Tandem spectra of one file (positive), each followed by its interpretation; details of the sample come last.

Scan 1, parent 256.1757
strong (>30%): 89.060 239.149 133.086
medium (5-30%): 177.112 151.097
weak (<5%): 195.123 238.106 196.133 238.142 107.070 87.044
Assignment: Best structure, with high confidence: pentaethylene glycol, OCCOCCOCCOCCOCCO (C10H22O6, [M+NH4]+). Likely class: Organooxygen compounds. tR 2.2 min.
Annotated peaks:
  m/z 89.060 C4H9O2+ (piece *CCOCCO)
  m/z 133.086 C6H13O3+ (piece *CCOCCOCCO)
  m/z 151.097 C6H15O4+ (piece *OCCOCCOCCO)
  m/z 177.112 C8H17O4+ (piece *CCOCCOCCOCCO)
  m/z 195.123 C8H19O5+ (piece *OCCOCCOCCOCCO)
  m/z 239.149 C10H23O6+ (loss of NH3)
Candidates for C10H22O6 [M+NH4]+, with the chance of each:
  pentaethylene glycol, OCCOCCOCCOCCOCCO 91%
  other 9%

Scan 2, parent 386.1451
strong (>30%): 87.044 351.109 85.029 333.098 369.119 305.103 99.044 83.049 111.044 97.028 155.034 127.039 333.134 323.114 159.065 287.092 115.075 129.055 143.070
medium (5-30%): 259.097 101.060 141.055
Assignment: Ion C17H24NO9+, likely [M+NH4]+ of C17H20O9; structure open. tR 2.2 min.
Annotated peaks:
  m/z 83.049 C5H7O+
  m/z 85.029 C4H5O2+
  m/z 87.044 C4H7O2+
  m/z 97.028 C5H5O2+
  m/z 99.044 C5H7O2+
  m/z 101.060 C5H9O2+
  m/z 111.044 C6H7O2+
  m/z 115.075 C6H11O2+
  m/z 127.039 C6H7O3+
  m/z 129.055 C6H9O3+
  m/z 141.055 C7H9O3+
  m/z 143.070 C7H11O3+
  m/z 155.034 C7H7O4+
  m/z 159.065 C7H11O4+
  m/z 259.097 C15H15O4+
  m/z 287.092 C16H15O5+ (loss of CH9NO4)
  m/z 305.103 C16H17O6+ (loss of CH7NO3)
  m/z 333.098 C17H17O7+ (loss of 2 H2O + NH3)
  m/z 369.119 C17H21O9+ (loss of NH3)

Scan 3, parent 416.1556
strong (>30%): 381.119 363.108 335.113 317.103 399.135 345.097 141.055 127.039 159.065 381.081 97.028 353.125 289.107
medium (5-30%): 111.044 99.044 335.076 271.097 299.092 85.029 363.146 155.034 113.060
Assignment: Ion C18H26NO10+, likely [M+NH4]+ of C18H22O10; structure open. tR 2.2 min.
Annotated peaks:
  m/z 85.029 C4H5O2+
  m/z 97.028 C5H5O2+
  m/z 99.044 C5H7O2+
  m/z 111.044 C6H7O2+
  m/z 113.060 C6H9O2+
  m/z 127.039 C6H7O3+
  m/z 141.055 C7H9O3+
  m/z 155.034 C7H7O4+
  m/z 159.065 C7H11O4+
  m/z 271.097 C16H15O4+
  m/z 289.107 C16H17O5+
  m/z 299.092 C17H15O5+
  m/z 317.103 C17H17O6+ (loss of CH9NO4)
  m/z 335.076 C16H15O8+ (loss of C2H11NO2)
  m/z 335.113 C17H19O7+ (loss of CH7NO3)
  m/z 345.097 C18H17O7+ (loss of H9NO3)
  m/z 363.108 C18H19O8+ (loss of 2 H2O + NH3)
  m/z 381.119 C18H21O9+ (loss of H2O + NH3)

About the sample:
Source given for the study: environmental samples
Instrument: Q Exactive
Study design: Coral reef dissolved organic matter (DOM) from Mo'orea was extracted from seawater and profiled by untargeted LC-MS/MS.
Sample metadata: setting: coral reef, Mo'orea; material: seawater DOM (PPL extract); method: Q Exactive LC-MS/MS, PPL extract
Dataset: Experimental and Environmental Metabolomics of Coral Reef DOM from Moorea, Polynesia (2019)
